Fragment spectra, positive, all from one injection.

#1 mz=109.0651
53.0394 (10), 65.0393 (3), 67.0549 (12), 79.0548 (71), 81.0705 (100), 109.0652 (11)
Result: Composition C7H9O+; not identified further. RT = 397 s.
Annotated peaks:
  m/z 53.0394 C4H5+ loss of C3H4O
  m/z 67.0549 C5H7+ loss of C2H2O
  m/z 79.0548 C6H7+ loss of CH2O
  m/z 81.0705 C6H9+ loss of CO
  m/z 109.0652 precursor

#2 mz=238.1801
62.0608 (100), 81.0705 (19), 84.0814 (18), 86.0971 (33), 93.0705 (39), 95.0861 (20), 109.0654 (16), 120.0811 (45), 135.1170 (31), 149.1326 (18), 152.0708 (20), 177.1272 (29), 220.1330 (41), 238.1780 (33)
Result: Lipid: NAE 12:3 (C14H23NO2, [M+H]+). RT = 397 s.
Annotated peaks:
  m/z 62.0608 C2H8NO+ loss of C12H16O
  m/z 81.0705 C6H9+ loss of C8H15NO2
  m/z 84.0814 C5H10N+ loss of C9H14O2
  m/z 93.0705 C7H9+ loss of C7H15NO2
  m/z 95.0861 C7H11+ loss of C7H13NO2
  m/z 109.0654 C7H9O+ loss of C7H15NO
  m/z 120.0811 C8H10N+ loss of C6H14O2
  m/z 135.1170 C10H15+ loss of C4H9NO2
  m/z 149.1326 C11H17+ loss of C3H7NO2
  m/z 152.0708 C8H10NO2+ loss of C6H14
  m/z 177.1272 C12H17O+ loss of C2H7NO

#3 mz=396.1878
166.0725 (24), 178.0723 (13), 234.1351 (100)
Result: No confident match or formula. RT = 397 s

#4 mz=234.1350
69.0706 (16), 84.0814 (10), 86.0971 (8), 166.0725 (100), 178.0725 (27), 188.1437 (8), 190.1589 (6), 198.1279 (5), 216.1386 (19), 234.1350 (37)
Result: Likely formula C11H15N5O ([M+H]+, ion C11H16N5O+). Likely class: Imidazopyrimidines. RT = 398 s.
Annotated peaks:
  m/z 69.0706 C5H9+ loss of C6H7N5O
  m/z 84.0814 C5H10N+ loss of C6H6N4O
  m/z 86.0971 C5H12N+ loss of C6H4N4O
  m/z 166.0725 C6H8N5O+ loss of C5H8
  m/z 178.0725 C7H8N5O+ loss of C4H8
  m/z 234.1350 precursor

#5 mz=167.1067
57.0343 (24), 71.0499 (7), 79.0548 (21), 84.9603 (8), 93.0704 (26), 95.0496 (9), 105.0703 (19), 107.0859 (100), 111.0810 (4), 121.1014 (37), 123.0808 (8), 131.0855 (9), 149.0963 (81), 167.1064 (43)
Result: Composition C10H15O2+; not identified further. RT = 398 s.
Annotated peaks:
  m/z 57.0343 C3H5O+ loss of C7H10O
  m/z 71.0499 C4H7O+ loss of C6H8O
  m/z 79.0548 C6H7+ loss of C4H8O2
  m/z 93.0704 C7H9+ loss of C3H6O2
  m/z 95.0496 C6H7O+ loss of C4H8O
  m/z 105.0703 C8H9+ loss of C2H6O2
  m/z 107.0859 C8H11+ loss of C2H4O2
  m/z 111.0810 C7H11O+ loss of C3H4O
  m/z 121.1014 C9H13+ loss of CH2O2
  m/z 123.0808 C8H11O+ loss of C2H4O
  m/z 131.0855 C10H11+ loss of 2 H2O
  m/z 149.0963 C10H13O+ loss of H2O
  m/z 167.1064 precursor

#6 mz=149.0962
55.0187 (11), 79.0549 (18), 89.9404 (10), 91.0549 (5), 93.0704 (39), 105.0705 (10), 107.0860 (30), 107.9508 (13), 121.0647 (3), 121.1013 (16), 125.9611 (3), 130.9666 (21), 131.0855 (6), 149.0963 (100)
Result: Composition C10H13O+; not identified further. RT = 399 s.
Annotated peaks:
  m/z 55.0187 C3H3O+ loss of C7H10
  m/z 79.0549 C6H7+ loss of C4H6O
  m/z 91.0549 C7H7+ loss of C3H6O
  m/z 93.0704 C7H9+ loss of C3H4O
  m/z 105.0705 C8H9+ loss of C2H4O
  m/z 107.0860 C8H11+ loss of C2H2O
  m/z 121.0647 C8H9O+ loss of C2H4
  m/z 121.1013 C9H13+ loss of CO
  m/z 131.0855 C10H11+ loss of H2O
  m/z 149.0963 precursor
Chance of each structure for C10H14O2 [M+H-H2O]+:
  4-cyclohexa-1,5-dien-1-ylbutanoic acid, O=C(O)CCCC1=CCCC=C1 (0.04)
  something else (0.96)

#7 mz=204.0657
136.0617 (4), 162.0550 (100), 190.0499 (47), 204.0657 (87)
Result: Likely formula C11H9NO3 ([M+H]+, ion C11H10NO3+). Likely class: Quinolines and derivatives. RT = 400 s.
Annotated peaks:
  m/z 162.0550 C9H8NO2+ loss of C2H2O
  m/z 190.0499 C10H8NO3+ loss of CH2
  m/z 204.0657 precursor
Chance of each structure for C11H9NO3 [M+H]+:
  methyl 4-oxo-1H-quinoline-2-carboxylate, COC(=O)c1cc(=O)c2ccccc2[nH]1 (0.13)
  something else (0.87)

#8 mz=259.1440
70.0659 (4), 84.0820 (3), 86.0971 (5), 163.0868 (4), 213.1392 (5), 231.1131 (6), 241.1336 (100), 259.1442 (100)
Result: Composition C15H19N2O2+; not identified further. RT = 402 s.
Annotated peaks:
  m/z 70.0659 C4H8N+ loss of C11H11NO2
  m/z 86.0971 C5H12N+ loss of C10H7NO2
  m/z 163.0868 C9H11N2O+ loss of C6H8O
  m/z 213.1392 C14H17N2+ loss of CH2O2
  m/z 231.1131 C13H15N2O2+ loss of C2H4
  m/z 241.1336 C15H17N2O+ loss of H2O
  m/z 259.1442 precursor

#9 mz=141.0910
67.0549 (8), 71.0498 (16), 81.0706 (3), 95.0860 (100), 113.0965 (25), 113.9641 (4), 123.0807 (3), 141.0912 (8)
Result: Composition C8H13O2+; not identified further. RT = 403 s.
Annotated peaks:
  m/z 67.0549 C5H7+ loss of C3H6O2
  m/z 71.0498 C4H7O+ loss of C4H6O
  m/z 95.0860 C7H11+ loss of CH2O2
  m/z 113.0965 C7H13O+ loss of CO
  m/z 141.0912 precursor

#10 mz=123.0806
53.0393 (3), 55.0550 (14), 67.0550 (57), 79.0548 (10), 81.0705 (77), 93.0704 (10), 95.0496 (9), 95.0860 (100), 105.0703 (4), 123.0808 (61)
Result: Composition C8H11O+; not identified further. RT = 403 s.
Annotated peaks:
  m/z 55.0550 C4H7+ loss of C4H4O
  m/z 67.0550 C5H7+ loss of C3H4O
  m/z 79.0548 C6H7+ loss of C2H4O
  m/z 81.0705 C6H9+ loss of C2H2O
  m/z 93.0704 C7H9+ loss of CH2O
  m/z 95.0496 C6H7O+ loss of C2H4
  m/z 95.0860 C7H11+ loss of CO
  m/z 123.0808 precursor

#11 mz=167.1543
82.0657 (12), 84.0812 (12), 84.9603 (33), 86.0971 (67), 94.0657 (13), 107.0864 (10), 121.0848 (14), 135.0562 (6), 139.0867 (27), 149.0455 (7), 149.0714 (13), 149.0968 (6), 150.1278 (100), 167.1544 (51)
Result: Composition C10H19N2+; not identified further. RT = 404 s.
Annotated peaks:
  m/z 82.0657 C5H8N+ loss of C5H11N
  m/z 84.0812 C5H10N+ loss of C5H9N
  m/z 86.0971 C5H12N+ loss of C5H7N
  m/z 94.0657 C6H8N+ loss of C4H11N
  m/z 107.0864 C8H11+ loss of C2H8N2
  m/z 150.1278 C10H16N+ loss of NH3
  m/z 167.1544 precursor

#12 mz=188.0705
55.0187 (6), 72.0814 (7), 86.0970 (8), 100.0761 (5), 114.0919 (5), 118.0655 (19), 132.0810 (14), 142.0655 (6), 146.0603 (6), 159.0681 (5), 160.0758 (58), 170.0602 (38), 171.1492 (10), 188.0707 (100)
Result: Composition C11H10NO2+; not identified further. RT = 405 s.
Annotated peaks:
  m/z 55.0187 C3H3O+ loss of C8H7NO
  m/z 118.0655 C8H8N+ loss of C3H2O2
  m/z 132.0810 C9H10N+ loss of C2O2
  m/z 142.0655 C10H8N+ loss of CH2O2
  m/z 146.0603 C9H8NO+ loss of C2H2O
  m/z 160.0758 C10H10NO+ loss of CO
  m/z 170.0602 C11H8NO+ loss of H2O
  m/z 188.0707 precursor

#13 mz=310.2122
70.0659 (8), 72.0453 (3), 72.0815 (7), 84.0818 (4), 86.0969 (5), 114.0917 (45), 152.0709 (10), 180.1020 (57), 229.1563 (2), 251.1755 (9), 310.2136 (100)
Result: Composition C16H28N3O3+; not identified further. RT = 405 s.
Annotated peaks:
  m/z 70.0659 C4H8N+
  m/z 72.0453 C3H6NO+
  m/z 72.0815 C4H10N+
  m/z 84.0818 C5H10N+
  m/z 86.0969 C5H12N+
  m/z 114.0917 C6H12NO+ loss of C10H16N2O2
  m/z 152.0709 C8H10NO2+ loss of C8H18N2O
  m/z 180.1020 C10H14NO2+ loss of C6H14N2O
  m/z 251.1755 C14H23N2O2+ loss of C2H5NO
  m/z 310.2136 precursor

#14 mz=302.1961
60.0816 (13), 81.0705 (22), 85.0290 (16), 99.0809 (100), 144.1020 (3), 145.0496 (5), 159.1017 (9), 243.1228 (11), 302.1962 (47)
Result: Likely formula C15H27NO5 ([M+H]+, ion C15H28NO5+). RT = 406 s.
Annotated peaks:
  m/z 60.0816 C3H10N+
  m/z 81.0705 C6H9+
  m/z 85.0290 C4H5O2+
  m/z 99.0809 C6H11O+
  m/z 145.0496 C6H9O4+ loss of C9H19NO
  m/z 159.1017 C8H15O3+ loss of C7H13NO2
  m/z 243.1228 C12H19O5+ loss of C3H9N
  m/z 302.1962 precursor
Chance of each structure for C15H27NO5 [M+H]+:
  CC1CCCC(CC(=O)OC(CC(=O)[O-])C[N+](C)(C)C)O1 (in silico) (0.12)
  CCC1CCC(CC(=O)OC(CC(=O)[O-])C[N+](C)(C)C)O1 (in silico) (0.03)
  something else (0.85)

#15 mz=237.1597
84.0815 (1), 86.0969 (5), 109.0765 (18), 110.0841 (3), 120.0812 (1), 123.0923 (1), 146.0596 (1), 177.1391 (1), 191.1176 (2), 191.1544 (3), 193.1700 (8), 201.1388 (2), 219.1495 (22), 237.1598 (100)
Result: Composition C13H21N2O2+; not identified further. RT = 409 s.
Annotated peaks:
  m/z 84.0815 C5H10N+ loss of C8H11NO2
  m/z 86.0969 C5H12N+ loss of C8H9NO2
  m/z 109.0765 C6H9N2+ loss of C7H12O2
  m/z 120.0812 C8H10N+ loss of C5H11NO2
  m/z 123.0923 C7H11N2+ loss of C6H10O2
  m/z 177.1391 C11H17N2+ loss of C2H4O2
  m/z 191.1544 C12H19N2+ loss of CH2O2
  m/z 193.1700 C12H21N2+ loss of CO2
  m/z 201.1388 C13H17N2+ loss of 2 H2O
  m/z 219.1495 C13H19N2O+ loss of H2O
  m/z 237.1598 precursor

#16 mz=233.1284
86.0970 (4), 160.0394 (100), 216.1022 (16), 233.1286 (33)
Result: Likely formula C13H16N2O2 ([M+H]+, ion C13H17N2O2+). Likely class: Isoindoles and derivatives. RT = 409 s.
Annotated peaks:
  m/z 86.0970 C5H12N+ loss of C8H5NO2
  m/z 160.0394 C9H6NO2+ loss of C4H11N
  m/z 216.1022 C13H14NO2+ loss of NH3
  m/z 233.1286 precursor
Chance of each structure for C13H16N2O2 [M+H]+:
  2-(5-aminopentyl)isoindole-1,3-dione, NCCCCCN1C(=O)c2ccccc2C1=O (0.60)
  something else (0.40)

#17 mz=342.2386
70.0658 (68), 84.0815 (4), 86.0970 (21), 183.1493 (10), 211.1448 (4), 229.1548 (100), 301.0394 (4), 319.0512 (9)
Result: diprotin A, C17H31N3O4, [M+H]+, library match (level 2). SMILES CCC(C)C(N)C(=O)N1CCCC1C(=O)NC(C(=O)O)C(C)CC A positional isomer or stereoisomer could give the same spectrum. Compound class: Organic acids and derivatives / Carboxylic acids and derivatives. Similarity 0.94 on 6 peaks. RT = 409 s.
Annotated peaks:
  m/z 70.0658 C4H8N+
  m/z 86.0970 C5H12N+
  m/z 183.1493 C10H19N2O+ loss of C7H13NO3
  m/z 211.1448 C11H19N2O2+ loss of C6H13NO2
  m/z 229.1548 C11H21N2O3+ loss of C6H11NO

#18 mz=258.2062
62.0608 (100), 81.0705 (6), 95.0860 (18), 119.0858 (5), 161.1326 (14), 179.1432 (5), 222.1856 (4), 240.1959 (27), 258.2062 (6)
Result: Likely formula C14H27NO3 ([M+H]+, ion C14H28NO3+). Likely class: Organonitrogen compounds. RT = 411 s.
Annotated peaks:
  m/z 62.0608 C2H8NO+ loss of C12H20O2
  m/z 81.0705 C6H9+ loss of C8H19NO3
  m/z 95.0860 C7H11+ loss of C7H17NO3
  m/z 119.0858 C9H11+ loss of C5H17NO3
  m/z 161.1326 C12H17+ loss of C2H11NO3
  m/z 179.1432 C12H19O+ loss of C2H9NO2
  m/z 222.1856 C14H24NO+ loss of 2 H2O
  m/z 240.1959 C14H26NO2+ loss of H2O
  m/z 258.2062 precursor
Chance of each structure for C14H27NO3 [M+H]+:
  CCC(=O)CCCCCCCCC(=O)NCCO (in silico) (0.15)
  CC(=O)CCCCCCCCCC(=O)NCCO (in silico) (0.04)
  something else (0.81)

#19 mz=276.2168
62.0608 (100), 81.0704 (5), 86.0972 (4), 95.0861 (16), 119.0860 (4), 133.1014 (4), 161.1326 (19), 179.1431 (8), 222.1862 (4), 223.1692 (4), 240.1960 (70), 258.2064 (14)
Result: Likely formula C14H29NO4 ([M+H]+, ion C14H30NO4+). RT = 411 s.
Annotated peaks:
  m/z 62.0608 C2H8NO+
  m/z 81.0704 C6H9+ loss of C8H21NO4
  m/z 95.0861 C7H11+ loss of C7H19NO4
  m/z 119.0860 C9H11+ loss of C5H19NO4
  m/z 133.1014 C10H13+ loss of C4H17NO4
  m/z 161.1326 C12H17+ loss of C2H13NO4
  m/z 179.1431 C12H19O+ loss of C2H11NO3
  m/z 240.1960 C14H26NO2+ loss of 2 H2O

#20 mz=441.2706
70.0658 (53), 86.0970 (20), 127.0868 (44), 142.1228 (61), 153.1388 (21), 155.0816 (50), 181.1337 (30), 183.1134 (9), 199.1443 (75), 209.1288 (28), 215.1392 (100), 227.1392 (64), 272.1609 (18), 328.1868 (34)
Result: Likely formula C21H36N4O6 ([M+H]+, ion C21H37N4O6+). RT = 412 s.
Annotated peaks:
  m/z 70.0658 C4H8N+
  m/z 86.0970 C5H12N+
  m/z 127.0868 C6H11N2O+
  m/z 142.1228 C8H16NO+
  m/z 153.1388 C9H17N2+
  m/z 155.0816 C7H11N2O2+
  m/z 181.1337 C10H17N2O+
  m/z 183.1134 C9H15N2O2+
  m/z 199.1443 C10H19N2O2+
  m/z 209.1288 C11H17N2O2+
  m/z 215.1392 C10H19N2O3+
  m/z 227.1392 C11H19N2O3+
  m/z 272.1609 C12H22N3O4+ loss of C9H15NO2

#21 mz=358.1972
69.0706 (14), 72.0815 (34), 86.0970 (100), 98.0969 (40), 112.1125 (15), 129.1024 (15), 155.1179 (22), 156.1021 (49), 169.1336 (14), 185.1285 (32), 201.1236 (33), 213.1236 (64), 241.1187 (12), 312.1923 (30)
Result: Likely formula C16H27N3O6 ([M+H]+, ion C16H28N3O6+). RT = 412 s.
Annotated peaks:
  m/z 69.0706 C5H9+
  m/z 72.0815 C4H10N+
  m/z 86.0970 C5H12N+
  m/z 98.0969 C6H12N+
  m/z 112.1125 C7H14N+
  m/z 129.1024 C6H13N2O+
  m/z 155.1179 C8H15N2O+
  m/z 156.1021 C8H14NO2+
  m/z 169.1336 C9H17N2O+ loss of C7H11NO5
  m/z 185.1285 C9H17N2O2+ loss of C7H11NO4
  m/z 201.1236 C9H17N2O3+ loss of C7H11NO3
  m/z 213.1236 C10H17N2O3+ loss of C6H11NO3
  m/z 241.1187 C11H17N2O4+ loss of C5H11NO2
  m/z 312.1923 C15H26N3O4+ loss of CH2O2

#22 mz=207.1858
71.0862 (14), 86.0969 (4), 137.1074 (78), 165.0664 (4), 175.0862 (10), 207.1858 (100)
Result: Likely formula C13H22N2 ([M+H]+, ion C13H23N2+). RT = 413 s.
Annotated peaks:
  m/z 71.0862 C5H11+ loss of C8H12N2
  m/z 86.0969 C5H12N+ loss of C8H11N
  m/z 137.1074 C8H13N2+ loss of C5H10
  m/z 207.1858 precursor
Chance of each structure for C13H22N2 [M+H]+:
  2,4-dimethyl-6-(2-methylbutan-2-yl)benzene-1,3-diamine, CCC(C)(C)c1cc(C)c(N)c(C)c1N (0.20)
  something else (0.80)

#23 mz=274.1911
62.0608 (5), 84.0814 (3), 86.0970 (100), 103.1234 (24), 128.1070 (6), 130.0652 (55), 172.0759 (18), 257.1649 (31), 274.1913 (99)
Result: Likely formula C16H23N3O ([M+H]+, ion C16H24N3O+). Likely class: Indoles and derivatives. RT = 413 s.
Annotated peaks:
  m/z 62.0608 C2H8NO+
  m/z 86.0970 C5H12N+ loss of C11H12N2O
  m/z 103.1234 C5H15N2+ loss of C11H9NO
  m/z 128.1070 C7H14NO+ loss of C9H10N2
  m/z 130.0652 C9H8N+ loss of C7H16N2O
  m/z 172.0759 C11H10NO+ loss of C5H14N2
  m/z 274.1913 precursor
Chance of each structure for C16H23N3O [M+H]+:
  NCCCCCNC(=O)CCc1c[nH]c2ccccc12 (in silico) (0.20)
  something else (0.80)

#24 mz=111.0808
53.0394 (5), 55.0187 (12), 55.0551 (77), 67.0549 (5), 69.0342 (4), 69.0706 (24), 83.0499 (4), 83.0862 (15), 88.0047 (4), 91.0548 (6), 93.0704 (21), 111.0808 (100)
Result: Composition C7H11O+; not identified further. RT = 415 s.
Annotated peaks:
  m/z 53.0394 C4H5+ loss of C3H6O
  m/z 55.0187 C3H3O+ loss of C4H8
  m/z 55.0551 C4H7+ loss of C3H4O
  m/z 67.0549 C5H7+ loss of C2H4O
  m/z 69.0342 C4H5O+ loss of C3H6
  m/z 69.0706 C5H9+ loss of C2H2O
  m/z 83.0499 C5H7O+ loss of C2H4
  m/z 83.0862 C6H11+ loss of CO
  m/z 93.0704 C7H9+ loss of H2O
  m/z 111.0808 precursor
Chance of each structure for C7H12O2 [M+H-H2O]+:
  2-heptenoic acid, CCCCC=CC(=O)O (0.13)
  5-propyloxolan-2-one, CCCC1CCC(=O)O1 (0.06)
  something else (0.81)

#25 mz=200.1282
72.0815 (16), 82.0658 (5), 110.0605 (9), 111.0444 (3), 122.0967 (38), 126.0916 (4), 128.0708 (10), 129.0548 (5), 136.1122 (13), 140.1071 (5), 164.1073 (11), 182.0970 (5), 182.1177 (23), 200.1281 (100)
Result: Composition C10H18NO3+; not identified further. RT = 416 s.
Annotated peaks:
  m/z 72.0815 C4H10N+ loss of C6H8O3
  m/z 82.0658 C5H8N+ loss of C5H10O3
  m/z 110.0605 C6H8NO+ loss of C4H10O2
  m/z 111.0444 C6H7O2+ loss of C4H11NO
  m/z 122.0967 C8H12N+ loss of C2H6O3
  m/z 126.0916 C7H12NO+ loss of C3H6O2
  m/z 128.0708 C6H10NO2+ loss of C4H8O
  m/z 129.0548 C6H9O3+ loss of C4H9N
  m/z 136.1122 C9H14N+ loss of CH2O2 + H2O
  m/z 140.1071 C8H14NO+ loss of C2H4O2
  m/z 164.1073 C10H14NO+ loss of 2 H2O
  m/z 182.1177 C10H16NO2+ loss of H2O
  m/z 200.1281 precursor

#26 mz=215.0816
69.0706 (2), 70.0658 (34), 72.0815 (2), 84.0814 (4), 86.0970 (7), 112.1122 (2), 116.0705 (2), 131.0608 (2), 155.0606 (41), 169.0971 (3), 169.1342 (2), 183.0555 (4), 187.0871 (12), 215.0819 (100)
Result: Composition C12H11N2O2+; not identified further. RT = 418 s.
Annotated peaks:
  m/z 131.0608 C8H7N2+ loss of C4H4O2
  m/z 155.0606 C10H7N2+ loss of C2H4O2
  m/z 183.0555 C11H7N2O+ loss of CH4O
  m/z 187.0871 C11H11N2O+ loss of CO
  m/z 215.0819 precursor

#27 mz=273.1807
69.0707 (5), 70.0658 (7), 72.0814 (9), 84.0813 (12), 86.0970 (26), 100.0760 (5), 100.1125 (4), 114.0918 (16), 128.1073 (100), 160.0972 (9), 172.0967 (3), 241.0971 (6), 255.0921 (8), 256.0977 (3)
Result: Likely formula C13H24N2O4 ([M+H]+, ion C13H25N2O4+). Likely class: Carboxylic acids and derivatives. RT = 419 s.
Annotated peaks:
  m/z 69.0707 C5H9+
  m/z 70.0658 C4H8N+
  m/z 72.0814 C4H10N+
  m/z 84.0813 C5H10N+ loss of C8H15NO4
  m/z 86.0970 C5H12N+ loss of C8H13NO4
  m/z 100.0760 C5H10NO+ loss of C8H15NO3
  m/z 100.1125 C6H14N+ loss of C7H11NO4
  m/z 114.0918 C6H12NO+ loss of C7H13NO3
  m/z 128.1073 C7H14NO+ loss of C6H11NO3
  m/z 160.0972 C7H14NO3+ loss of C6H11NO

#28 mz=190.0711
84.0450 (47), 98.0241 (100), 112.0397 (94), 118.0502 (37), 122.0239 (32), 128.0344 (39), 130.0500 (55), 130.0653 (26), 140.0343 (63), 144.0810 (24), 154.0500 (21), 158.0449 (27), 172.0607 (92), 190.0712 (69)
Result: Composition C7H12NO5+; not identified further. RT = 419 s.
Annotated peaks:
  m/z 84.0450 C4H6NO+ loss of C3H6O4
  m/z 98.0241 C4H4NO2+ loss of C3H8O3
  m/z 112.0397 C5H6NO2+ loss of C2H6O3
  m/z 118.0502 C4H8NO3+ loss of C3H4O2
  m/z 122.0239 C6H4NO2+ loss of CH8O3
  m/z 128.0344 C5H6NO3+ loss of C2H6O2
  m/z 130.0500 C5H8NO3+ loss of C2H4O2
  m/z 140.0343 C6H6NO3+ loss of CH6O2
  m/z 154.0500 C7H8NO3+ loss of 2 H2O
  m/z 158.0449 C6H8NO4+ loss of CH4O
  m/z 172.0607 C7H10NO4+ loss of H2O
  m/z 190.0712 precursor

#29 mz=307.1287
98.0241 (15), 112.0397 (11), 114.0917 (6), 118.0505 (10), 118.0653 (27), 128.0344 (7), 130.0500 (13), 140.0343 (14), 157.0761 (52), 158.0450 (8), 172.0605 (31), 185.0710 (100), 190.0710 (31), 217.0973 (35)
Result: Likely formula C15H18N2O5 ([M+H]+, ion C15H19N2O5+). RT = 420 s.
Annotated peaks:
  m/z 98.0241 C4H4NO2+
  m/z 112.0397 C5H6NO2+ loss of C10H13NO3
  m/z 114.0917 C6H12NO+ loss of C9H7NO4
  m/z 118.0505 C4H8NO3+ loss of C11H11NO2
  m/z 118.0653 C8H8N+ loss of C7H11NO5
  m/z 128.0344 C5H6NO3+ loss of C10H13NO2
  m/z 130.0500 C5H8NO3+ loss of C10H11NO2
  m/z 140.0343 C6H6NO3+ loss of C9H13NO2
  m/z 157.0761 C10H9N2+ loss of C5H10O5
  m/z 158.0450 C6H8NO4+ loss of C9H11NO
  m/z 172.0605 C7H10NO4+ loss of C8H9NO
  m/z 185.0710 C11H9N2O+ loss of C4H10O4
  m/z 190.0710 C7H12NO5+ loss of C8H7N
  m/z 217.0973 C12H13N2O2+ loss of C3H6O3

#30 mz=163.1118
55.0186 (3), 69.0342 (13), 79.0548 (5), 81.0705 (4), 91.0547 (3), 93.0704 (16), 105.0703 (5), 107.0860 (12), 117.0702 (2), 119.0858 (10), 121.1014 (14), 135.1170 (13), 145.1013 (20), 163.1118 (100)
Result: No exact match. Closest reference: 3-(2-methylpropyl)-3a,4,5,6-tetrahydro-2-benzofuran-1(3h)-one, CC(C)CC1OC(=O)C2=CCCCC21 ([M+H-H2O]+ 177.1274), shifted by -14.0157 (-CH2). That gives C11H15O+. Treat the relationship as a lead only. RT = 420 s.
Annotated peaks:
  m/z 55.0186 C3H3O+ loss of C8H12
  m/z 69.0342 C4H5O+ loss of C7H10
  m/z 79.0548 C6H7+ loss of C5H8O
  m/z 81.0705 C6H9+ loss of C5H6O
  m/z 91.0547 C7H7+ loss of C4H8O
  m/z 93.0704 C7H9+ loss of C4H6O
  m/z 105.0703 C8H9+ loss of C3H6O
  m/z 107.0860 C8H11+ loss of C3H4O
  m/z 117.0702 C9H9+ loss of C2H6O
  m/z 119.0858 C9H11+ loss of C2H4O
  m/z 121.1014 C9H13+ loss of C2H2O
  m/z 135.1170 C10H15+ loss of CO
  m/z 145.1013 C11H13+ loss of H2O
  m/z 163.1118 precursor

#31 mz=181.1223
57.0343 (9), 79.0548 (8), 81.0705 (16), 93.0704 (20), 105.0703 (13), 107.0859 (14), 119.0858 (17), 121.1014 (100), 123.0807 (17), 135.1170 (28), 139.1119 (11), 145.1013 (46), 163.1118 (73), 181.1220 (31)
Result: Formula C11H16O2, ion [M+H]+. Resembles Dihydroactinidiolide (CC1(C)CCCC2(C)OC(=O)C=C12) but not peak for peak; possibly an isomer. Belongs to Benzofurans. RT = 420 s.
Annotated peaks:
  m/z 79.0548 C6H7+ loss of C5H10O2
  m/z 81.0705 C6H9+ loss of C5H8O2
  m/z 93.0704 C7H9+ loss of C4H8O2
  m/z 105.0703 C8H9+ loss of C3H8O2
  m/z 107.0859 C8H11+ loss of C3H6O2
  m/z 119.0858 C9H11+ loss of C2H6O2
  m/z 121.1014 C9H13+ loss of C2H4O2
  m/z 123.0807 C8H11O+ loss of C3H6O
  m/z 135.1170 C10H15+ loss of CH2O2
  m/z 145.1013 C11H13+ loss of 2 H2O
  m/z 163.1118 C11H15O+ loss of H2O
  m/z 181.1220 precursor

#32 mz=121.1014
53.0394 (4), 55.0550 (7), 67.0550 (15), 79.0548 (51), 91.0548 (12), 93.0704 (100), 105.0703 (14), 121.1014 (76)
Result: Composition C9H13+; not identified further. May be an in-source fragment. RT = 421 s.
Annotated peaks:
  m/z 55.0550 C4H7+ loss of C5H6
  m/z 67.0550 C5H7+ loss of C4H6
  m/z 79.0548 C6H7+ loss of C3H6
  m/z 91.0548 C7H7+ loss of C2H6
  m/z 93.0704 C7H9+ loss of C2H4
  m/z 105.0703 C8H9+ loss of CH4
  m/z 121.1014 precursor

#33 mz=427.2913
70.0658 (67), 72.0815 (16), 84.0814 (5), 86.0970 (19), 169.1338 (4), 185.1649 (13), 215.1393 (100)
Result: Likely formula C21H38N4O5 ([M+H]+, ion C21H39N4O5+). Likely class: Polypeptides. RT = 422 s.
Annotated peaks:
  m/z 70.0658 C4H8N+
  m/z 72.0815 C4H10N+
  m/z 84.0814 C5H10N+
  m/z 86.0970 C5H12N+
  m/z 169.1338 C9H17N2O+
  m/z 185.1649 C10H21N2O+
  m/z 215.1393 C10H19N2O3+
Chance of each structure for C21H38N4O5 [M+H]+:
  CC(C)CC(NC(=O)C(N)C(C)C)C(=O)N1CCCC1C(=O)NC(C(=O)O)C(C)C (0.15)
  CCC(C)C(NC(=O)C(N)C(C)C)C(=O)N1CCCC1C(=O)NC(C(=O)O)C(C)C (in silico) (0.07)
  something else (0.78)

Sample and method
Source: Caenorhabditis elegans
Acquired on: Q Exactive HF
Genotype: glo-1 null mutant
Material: spent medium (exo-metabolome)
Method: MS2 acquisition: top5
Dataset: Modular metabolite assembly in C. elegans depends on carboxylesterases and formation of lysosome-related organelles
Keywords: metabolomics, C. elegans, carboxylesterase, biosynthesis, Lysosome related organelles, Gut granules
